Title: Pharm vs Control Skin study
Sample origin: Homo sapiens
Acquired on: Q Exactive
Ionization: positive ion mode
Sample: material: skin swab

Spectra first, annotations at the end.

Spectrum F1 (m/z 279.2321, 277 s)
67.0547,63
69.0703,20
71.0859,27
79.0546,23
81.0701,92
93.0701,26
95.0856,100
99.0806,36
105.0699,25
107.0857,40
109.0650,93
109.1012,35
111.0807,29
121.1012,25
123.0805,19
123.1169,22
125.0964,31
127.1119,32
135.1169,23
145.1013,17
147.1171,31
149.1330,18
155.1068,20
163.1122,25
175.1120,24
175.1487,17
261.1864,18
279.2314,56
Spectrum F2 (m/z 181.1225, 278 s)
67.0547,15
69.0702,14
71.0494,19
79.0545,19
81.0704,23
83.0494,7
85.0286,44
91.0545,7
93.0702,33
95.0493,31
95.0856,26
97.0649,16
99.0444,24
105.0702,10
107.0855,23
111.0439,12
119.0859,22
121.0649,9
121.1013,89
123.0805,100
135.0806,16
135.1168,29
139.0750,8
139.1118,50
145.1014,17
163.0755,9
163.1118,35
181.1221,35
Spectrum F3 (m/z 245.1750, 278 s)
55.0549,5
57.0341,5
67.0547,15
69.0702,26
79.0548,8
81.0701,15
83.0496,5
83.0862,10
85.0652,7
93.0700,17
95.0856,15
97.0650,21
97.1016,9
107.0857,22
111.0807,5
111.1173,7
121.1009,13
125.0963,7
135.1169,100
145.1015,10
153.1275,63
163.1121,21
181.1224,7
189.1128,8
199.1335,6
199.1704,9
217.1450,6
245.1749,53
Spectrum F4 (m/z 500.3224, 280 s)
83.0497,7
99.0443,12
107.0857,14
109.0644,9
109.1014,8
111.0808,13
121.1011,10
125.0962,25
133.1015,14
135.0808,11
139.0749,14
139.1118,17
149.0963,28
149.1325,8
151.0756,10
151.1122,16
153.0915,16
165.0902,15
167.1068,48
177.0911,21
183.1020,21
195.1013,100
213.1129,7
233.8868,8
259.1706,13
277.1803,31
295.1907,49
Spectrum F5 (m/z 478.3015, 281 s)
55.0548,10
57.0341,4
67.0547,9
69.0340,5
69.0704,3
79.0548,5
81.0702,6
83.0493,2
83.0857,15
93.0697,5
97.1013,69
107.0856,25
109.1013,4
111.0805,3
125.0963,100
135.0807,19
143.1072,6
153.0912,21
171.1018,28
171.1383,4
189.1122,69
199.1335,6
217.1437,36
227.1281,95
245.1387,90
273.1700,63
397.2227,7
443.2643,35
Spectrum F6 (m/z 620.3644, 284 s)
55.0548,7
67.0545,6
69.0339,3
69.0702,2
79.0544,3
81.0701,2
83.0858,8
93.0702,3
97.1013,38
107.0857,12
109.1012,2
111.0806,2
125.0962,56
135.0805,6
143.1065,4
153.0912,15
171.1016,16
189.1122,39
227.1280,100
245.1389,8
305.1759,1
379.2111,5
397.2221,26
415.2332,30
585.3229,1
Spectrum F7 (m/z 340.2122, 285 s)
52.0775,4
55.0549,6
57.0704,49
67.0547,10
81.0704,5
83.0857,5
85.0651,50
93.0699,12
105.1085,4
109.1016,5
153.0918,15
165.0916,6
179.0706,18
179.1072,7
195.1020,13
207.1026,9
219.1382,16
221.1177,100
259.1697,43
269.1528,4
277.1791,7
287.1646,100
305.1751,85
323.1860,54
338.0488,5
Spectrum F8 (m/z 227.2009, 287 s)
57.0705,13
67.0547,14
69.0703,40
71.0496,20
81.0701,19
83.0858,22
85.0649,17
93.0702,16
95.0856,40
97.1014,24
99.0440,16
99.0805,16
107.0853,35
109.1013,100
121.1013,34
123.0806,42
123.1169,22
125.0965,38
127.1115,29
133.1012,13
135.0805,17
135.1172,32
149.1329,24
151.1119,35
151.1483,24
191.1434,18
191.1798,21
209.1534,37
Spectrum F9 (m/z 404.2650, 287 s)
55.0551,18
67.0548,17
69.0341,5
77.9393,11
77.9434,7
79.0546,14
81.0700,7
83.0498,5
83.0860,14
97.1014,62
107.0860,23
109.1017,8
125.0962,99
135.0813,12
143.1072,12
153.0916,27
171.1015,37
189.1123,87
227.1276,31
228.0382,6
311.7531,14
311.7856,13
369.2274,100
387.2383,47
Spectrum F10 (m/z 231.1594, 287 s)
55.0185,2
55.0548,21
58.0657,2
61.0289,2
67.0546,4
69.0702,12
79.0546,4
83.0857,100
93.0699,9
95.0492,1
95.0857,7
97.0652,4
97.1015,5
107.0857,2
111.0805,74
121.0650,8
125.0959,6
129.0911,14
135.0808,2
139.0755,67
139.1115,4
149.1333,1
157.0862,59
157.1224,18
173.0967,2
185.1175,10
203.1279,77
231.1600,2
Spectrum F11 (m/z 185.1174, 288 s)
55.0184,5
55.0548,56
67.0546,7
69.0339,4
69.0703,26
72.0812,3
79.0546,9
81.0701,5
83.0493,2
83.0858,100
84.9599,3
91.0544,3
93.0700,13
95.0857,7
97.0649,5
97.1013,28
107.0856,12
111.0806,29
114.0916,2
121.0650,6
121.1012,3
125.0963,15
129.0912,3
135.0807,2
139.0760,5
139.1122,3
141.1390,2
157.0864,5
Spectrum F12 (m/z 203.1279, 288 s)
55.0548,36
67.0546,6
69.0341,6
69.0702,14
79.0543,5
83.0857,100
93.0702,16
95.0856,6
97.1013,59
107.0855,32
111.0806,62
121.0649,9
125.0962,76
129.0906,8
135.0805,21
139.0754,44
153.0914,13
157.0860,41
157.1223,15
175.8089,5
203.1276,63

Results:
F1 (279.2321): The ion is C18H31O2+.
Peak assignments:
67.0547: C5H7+
69.0703: C5H9+
71.0859: C5H11+
79.0546: C6H7+
81.0701: C6H9+
93.0701: C7H9+
95.0856: C7H11+
99.0806: C6H11O+
105.0699: C8H9+
107.0857: C8H11+
109.0650: C7H9O+
109.1012: C8H13+
111.0807: C7H11O+
121.1012: C9H13+
123.0805: C8H11O+
123.1169: C9H15+
125.0964: C8H13O+
127.1119: C8H15O+
135.1169: C10H15+
145.1013: C11H13+
147.1171: C11H15+
149.1330: C11H17+
155.1068: C9H15O2+
163.1122: C11H15O+
175.1487: C13H19+
279.2314: C18H31O2+ (precursor)
F2 (181.1225): The ion is C11H17O2+.
Peak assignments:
67.0547: C5H7+
69.0702: C5H9+
71.0494: C4H7O+
79.0545: C6H7+
81.0704: C6H9+
83.0494: C5H7O+ (loss of C6H10O)
85.0286: C4H5O2+ (loss of C7H12)
91.0545: C7H7+ (loss of C4H10O2)
93.0702: C7H9+ (loss of C4H8O2)
95.0493: C6H7O+ (loss of C5H10O)
95.0856: C7H11+ (loss of C4H6O2)
97.0649: C6H9O+ (loss of C5H8O)
99.0444: C5H7O2+ (loss of C6H10)
105.0702: C8H9+ (loss of C3H8O2)
107.0855: C8H11+ (loss of C3H6O2)
111.0439: C6H7O2+ (loss of C5H10)
119.0859: C9H11+ (loss of C2H6O2)
121.0649: C8H9O+ (loss of C3H8O)
121.1013: C9H13+ (loss of C2H4O2)
123.0805: C8H11O+ (loss of C3H6O)
135.0806: C9H11O+ (loss of C2H6O)
135.1168: C10H15+ (loss of CH2O2)
139.0750: C8H11O2+ (loss of C3H6)
139.1118: C9H15O+ (loss of C2H2O)
145.1014: C11H13+ (loss of 2 H2O)
163.1118: C11H15O+ (loss of H2O)
181.1221: C11H17O2+ (precursor)
F3 (245.1750): C13H25O4+; most likely C13H24O4 as [M+H]+. No structure assigned.
Peak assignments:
55.0549: C4H7+
57.0341: C3H5O+
67.0547: C5H7+
69.0702: C5H9+
79.0548: C6H7+
81.0701: C6H9+
83.0496: C5H7O+
83.0862: C6H11+
85.0652: C5H9O+
93.0700: C7H9+
95.0856: C7H11+
97.0650: C6H9O+
97.1016: C7H13+
107.0857: C8H11+
111.0807: C7H11O+
111.1173: C8H15+
121.1009: C9H13+
125.0963: C8H13O+
135.1169: C10H15+
145.1015: C11H13+
153.1275: C10H17O+ (loss of C3H8O3)
163.1121: C11H15O+ (loss of C2H10O3)
181.1224: C11H17O2+ (loss of C2H8O2)
189.1128: C9H17O4+ (loss of C4H8)
199.1335: C11H19O3+ (loss of C2H6O)
199.1704: C12H23O2+ (loss of CH2O2)
245.1749: C13H25O4+ (precursor)
F4 (500.3224): C26H46NO8+; most likely C26H42O8 as [M+NH4]+. No structure assigned.
Peak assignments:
83.0497: C5H7O+
99.0443: C5H7O2+
107.0857: C8H11+
109.0644: C7H9O+
109.1014: C8H13+
111.0808: C7H11O+
121.1011: C9H13+
125.0962: C8H13O+
133.1015: C10H13+
135.0808: C9H11O+
139.0749: C8H11O2+
139.1118: C9H15O+
149.0963: C10H13O+
149.1325: C11H17+
151.0756: C9H11O2+
151.1122: C10H15O+
153.0915: C9H13O2+
167.1068: C10H15O2+
177.0911: C11H13O2+
183.1020: C10H15O3+
195.1013: C11H15O3+
213.1129: C11H17O4+
259.1706: C17H23O2+
277.1803: C17H25O3+
295.1907: C17H27O4+
F5 (478.3015): C23H44NO9+; most likely C23H40O9 as [M+NH4]+. No structure assigned. Likely class: Glycerolipids.
Peak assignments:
55.0548: C4H7+
57.0341: C3H5O+
67.0547: C5H7+
69.0340: C4H5O+
79.0548: C6H7+
81.0702: C6H9+
83.0857: C6H11+
93.0697: C7H9+
97.1013: C7H13+
107.0856: C8H11+
125.0963: C8H13O+
135.0807: C9H11O+
143.1072: C8H15O2+
153.0912: C9H13O2+
171.1018: C9H15O3+
171.1383: C10H19O2+
189.1122: C9H17O4+
199.1335: C11H19O3+
217.1437: C11H21O4+
227.1281: C12H19O4+
245.1387: C12H21O5+
273.1700: C14H25O5+
397.2227: C21H33O7+ (loss of C2H11NO2)
443.2643: C23H39O8+ (loss of H2O + NH3)
Chance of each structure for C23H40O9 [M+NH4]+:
CCOC(=O)CCCCCCCC(=O)OCC(O)COC(=O)CCCCCCCC(=O)O (in silico) 0.08
CCOC(=O)CCCCCCCC(=O)OCC(CO)OC(=O)CCCCCCCC(=O)O (in silico) 0.06
CCOC(=O)CCCCCCCC(=O)OC(CO)COC(=O)CCCCCCCC(=O)O (in silico) 0.03
something else 0.83
F6 (620.3644): Best ion formula, uncertain: C30H54NO12+.
Peak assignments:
55.0548: C4H7+
67.0545: C5H7+
83.0858: C6H11+
97.1013: C7H13+
107.0857: C8H11+
125.0962: C8H13O+
135.0805: C9H11O+
153.0912: C9H13O2+
171.1016: C9H15O3+
189.1122: C9H17O4+
227.1280: C12H19O4+
245.1389: C12H21O5+
397.2221: C21H33O7+
415.2332: C21H35O8+
F7 (340.2122): C18H30NO5+; most likely C18H26O5 as [M+NH4]+. No structure assigned.
Peak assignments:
55.0549: C4H7+
57.0704: C4H9+
67.0547: C5H7+
81.0704: C6H9+
83.0857: C6H11+
85.0651: C5H9O+
93.0699: C7H9+
109.1016: C8H13+
153.0918: C9H13O2+
165.0916: C10H13O2+
179.0706: C10H11O3+
179.1072: C11H15O2+
195.1020: C11H15O3+
207.1026: C12H15O3+
219.1382: C14H19O2+
221.1177: C13H17O3+
259.1697: C17H23O2+ (loss of CH7NO3)
287.1646: C18H23O3+ (loss of 2 H2O + NH3)
305.1751: C18H25O4+ (loss of H2O + NH3)
323.1860: C18H27O5+ (loss of NH3)
F8 (227.2009): The ion is C14H27O2+.
Peak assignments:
57.0705: C4H9+
67.0547: C5H7+
69.0703: C5H9+
71.0496: C4H7O+
81.0701: C6H9+
83.0858: C6H11+
85.0649: C5H9O+
93.0702: C7H9+
95.0856: C7H11+
97.1014: C7H13+
99.0440: C5H7O2+
99.0805: C6H11O+
107.0853: C8H11+
109.1013: C8H13+
121.1013: C9H13+
123.0806: C8H11O+
123.1169: C9H15+
125.0965: C8H13O+
127.1115: C8H15O+
149.1329: C11H17+ (loss of C3H10O2)
151.1483: C11H19+ (loss of C3H8O2)
191.1798: C14H23+ (loss of 2 H2O)
F9 (404.2650): C20H38NO7+; most likely C20H34O7 as [M+NH4]+. No structure assigned.
Peak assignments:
55.0551: C4H7+
67.0548: C5H7+
69.0341: C4H5O+
79.0546: C6H7+
81.0700: C6H9+
83.0498: C5H7O+
83.0860: C6H11+
97.1014: C7H13+
107.0860: C8H11+
109.1017: C8H13+
125.0962: C8H13O+
135.0813: C9H11O+
143.1072: C8H15O2+
153.0916: C9H13O2+
171.1015: C9H15O3+
189.1123: C9H17O4+
227.1276: C12H19O4+
369.2274: C20H33O6+ (loss of H2O + NH3)
387.2383: C20H35O7+ (loss of NH3)
F10 (231.1594): C12H23O4+; most likely C12H22O4 as [M+H]+. No structure assigned. Likely class: Fatty Acyls.
Peak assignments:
55.0548: C4H7+
69.0702: C5H9+
83.0857: C6H11+
93.0699: C7H9+
95.0857: C7H11+
97.1015: C7H13+
111.0805: C7H11O+
121.0650: C8H9O+
125.0959: C8H13O+
129.0911: C7H13O2+
157.0862: C8H13O3+ (loss of C4H10O)
157.1224: C9H17O2+ (loss of C3H6O2)
185.1175: C10H17O3+ (loss of C2H6O)
203.1279: C10H19O4+ (loss of C2H4)
231.1600: C12H23O4+ (precursor)
Chance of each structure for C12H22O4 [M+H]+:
Diethyl suberate, CCOC(=O)CCCCCCC(=O)OCC 0.44
Dodecanedioic acid, O=C(O)CCCCCCCCCCC(=O)O 0.04
something else 0.52
F11 (185.1174): The ion is C10H17O3+.
Peak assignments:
55.0184: C3H3O+
55.0548: C4H7+
67.0546: C5H7+
69.0703: C5H9+
79.0546: C6H7+
81.0701: C6H9+
83.0858: C6H11+
93.0700: C7H9+ (loss of C3H8O3)
95.0857: C7H11+ (loss of C3H6O3)
97.0649: C6H9O+ (loss of C4H8O2)
97.1013: C7H13+ (loss of C3H4O3)
107.0856: C8H11+ (loss of C2H6O3)
111.0806: C7H11O+ (loss of C3H6O2)
121.0650: C8H9O+ (loss of C2H8O2)
125.0963: C8H13O+ (loss of C2H4O2)
139.0760: C8H11O2+ (loss of C2H6O)
157.0864: C8H13O3+ (loss of C2H4)
Chance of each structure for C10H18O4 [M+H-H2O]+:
8-ethoxy-8-oxooctanoic acid, CCOC(=O)CCCCCCC(=O)O 0.21
Sebacic acid, O=C(O)CCCCCCCCC(=O)O 0.06
something else 0.73
F12 (203.1279): The ion is C10H19O4+. May be an in-source fragment.
Peak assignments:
55.0548: C4H7+
67.0546: C5H7+
69.0341: C4H5O+
69.0702: C5H9+
79.0543: C6H7+
83.0857: C6H11+
93.0702: C7H9+
95.0856: C7H11+
97.1013: C7H13+
107.0855: C8H11+ (loss of C2H8O4)
111.0806: C7H11O+ (loss of C3H8O3)
121.0649: C8H9O+ (loss of C2H10O3)
125.0962: C8H13O+ (loss of C2H6O3)
129.0906: C7H13O2+ (loss of C3H6O2)
135.0805: C9H11O+ (loss of CH8O3)
139.0754: C8H11O2+ (loss of C2H8O2)
153.0914: C9H13O2+ (loss of CH6O2)
157.0860: C8H13O3+ (loss of C2H6O)
157.1223: C9H17O2+ (loss of CH2O2)
203.1276: C10H19O4+ (precursor)
